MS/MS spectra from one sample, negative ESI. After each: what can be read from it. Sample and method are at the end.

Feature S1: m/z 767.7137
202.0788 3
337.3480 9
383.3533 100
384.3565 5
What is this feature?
Ion formula C48H95O6-; adduct and structure open. Likely class: Fatty Acyls. Confidence 0.99.
Peak assignments: 337.3480 C23H45O- | 383.3533 C24H47O3-

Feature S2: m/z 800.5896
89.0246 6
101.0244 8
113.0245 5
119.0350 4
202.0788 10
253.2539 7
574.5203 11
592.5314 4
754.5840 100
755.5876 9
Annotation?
Ion formula C44H82NO11-; adduct and structure open. Likely class: Sphingolipids. Confidence 0.98.
Peak assignments: 89.0246 C3H5O3- | 101.0244 C4H5O3- | 113.0245 C5H5O3- | 253.2539 C17H33O- | 574.5203 C37H68NO3- | 592.5314 C37H70NO4- | 754.5840 C43H80NO9-

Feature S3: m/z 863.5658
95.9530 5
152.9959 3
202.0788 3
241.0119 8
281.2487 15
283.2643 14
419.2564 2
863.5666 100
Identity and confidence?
Fragments are those of a phosphatidylinositol. Mass fits PI 18:0_18:1, C45H85O13P, as [M-H]-.
Peak assignments: 152.9959 C3H6O5P- | 241.0119 C6H10O8P- | 281.2487 C18H33O2- | 283.2643 C18H35O2- | 419.2564 C21H40O6P- | 863.5666 precursor

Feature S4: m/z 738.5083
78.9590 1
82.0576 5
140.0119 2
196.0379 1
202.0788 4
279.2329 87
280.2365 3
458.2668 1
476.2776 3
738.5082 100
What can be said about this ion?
Level 3: PE 18:2_18:2 | C41H74NO8P | [M-H]-.
Peak assignments: 279.2329 C18H31O2- | 738.5082 precursor

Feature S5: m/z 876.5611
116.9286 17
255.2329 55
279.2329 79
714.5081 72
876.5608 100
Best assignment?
Likely formula C45H84NO13P ([M-H]-, ion C45H83NO13P-). Confidence 0.94.
Structure candidates for C45H84NO13P [M-H]-, most likely first: 0.46 CCCCCC=CCC=CCCCCCCCC(=O)OC(COC(=O)CCCCCCCCCCCCCCC)COP(=O)(O)OCCNCC1(O)OCC(O)C(O)C1O | 0.08 CCCCCC=CCC=CCCCCCCCC(=O)OC(COC(=O)CCCCCCCCCCCCCCC)COP(=O)(O)OCCNC1OC(CO)C(O)C(O)C1O | 0.46 none of these
Peak assignments: 255.2329 C16H31O2- | 279.2329 C18H31O2- | 714.5081 C39H73NO8P- | 876.5608 precursor

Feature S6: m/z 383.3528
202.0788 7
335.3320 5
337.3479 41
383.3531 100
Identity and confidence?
Ion formula C24H47O3-; adduct and structure open. Likely class: Fatty Acyls. Confidence 0.99.
Peak assignments: 335.3320 C23H43O- | 337.3479 C23H45O- | 383.3531 precursor

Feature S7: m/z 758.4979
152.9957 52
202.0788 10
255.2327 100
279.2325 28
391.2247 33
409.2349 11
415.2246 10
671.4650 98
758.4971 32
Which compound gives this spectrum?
Fragments are those of a phosphatidylserine. Mass fits PS 16:0_18:2, C40H74NO10P, as [M-H]-.
Peak assignments: 152.9957 C3H6O5P- | 255.2327 C16H31O2- | 279.2325 C18H31O2- | 391.2247 C19H36O6P- | 415.2246 C21H36O6P- | 671.4650 C37H68O8P- | 758.4971 precursor

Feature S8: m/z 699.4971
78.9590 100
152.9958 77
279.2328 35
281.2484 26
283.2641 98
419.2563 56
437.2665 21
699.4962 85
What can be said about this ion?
[M-H]- of PA 36:2, C39H73O8P (rule-based lipid annotation).
Peak assignments: 78.9590 O3P- | 152.9958 C3H6O5P- | 279.2328 C18H31O2- | 281.2484 C18H33O2- | 283.2641 C18H35O2- | 419.2563 C21H40O6P- | 437.2665 C21H42O7P- | 699.4962 precursor

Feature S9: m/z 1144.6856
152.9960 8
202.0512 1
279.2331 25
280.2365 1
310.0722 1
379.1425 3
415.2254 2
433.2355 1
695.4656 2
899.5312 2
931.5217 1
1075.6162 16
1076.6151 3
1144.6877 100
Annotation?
Unknown.

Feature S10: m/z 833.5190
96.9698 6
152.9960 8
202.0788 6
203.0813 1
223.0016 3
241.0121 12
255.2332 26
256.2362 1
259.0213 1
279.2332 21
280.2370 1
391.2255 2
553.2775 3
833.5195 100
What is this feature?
Head-group and chain ions give phosphatidylinositol: PI 16:0_18:2, C43H79O13P, [M-H]-. Double-bond positions are not determined.
Peak assignments: 96.9698 H2O4P- | 152.9960 C3H6O5P- | 223.0016 C6H8O7P- | 241.0121 C6H10O8P- | 255.2332 C16H31O2- | 279.2332 C18H31O2- | 391.2255 C19H36O6P- | 553.2775 C25H46O11P- | 833.5195 precursor

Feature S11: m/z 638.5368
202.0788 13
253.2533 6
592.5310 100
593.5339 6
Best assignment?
Ion formula C38H72NO6-; adduct and structure open. Confidence 1.00.
Peak assignments: 253.2533 C17H33O- | 592.5310 C37H70NO4-

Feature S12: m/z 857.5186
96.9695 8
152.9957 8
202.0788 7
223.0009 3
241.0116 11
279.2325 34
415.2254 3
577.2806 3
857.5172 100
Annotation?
Head-group and chain ions give phosphatidylinositol: PI 18:2_18:2, C45H79O13P, [M-H]-. Chain lengths come from the fragments; sn-positions and double-bond positions are open.
Peak assignments: 96.9695 H2O4P- | 152.9957 C3H6O5P- | 223.0009 C6H8O7P- | 241.0116 C6H10O8P- | 279.2325 C18H31O2- | 415.2254 C21H36O6P- | 857.5172 precursor

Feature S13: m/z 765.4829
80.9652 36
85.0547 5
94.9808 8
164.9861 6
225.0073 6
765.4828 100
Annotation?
SQDG 30:0, C39H74O12S, [M-H]-; sulfoquinovosyldiacylglycerol by its class-specific fragments. Sum composition; the individual chains are not resolved.
Peak assignments: 80.9652 HO3S- | 94.9808 CH3O3S- | 164.9861 C4H5O5S- | 225.0073 C6H9O7S- | 765.4828 precursor
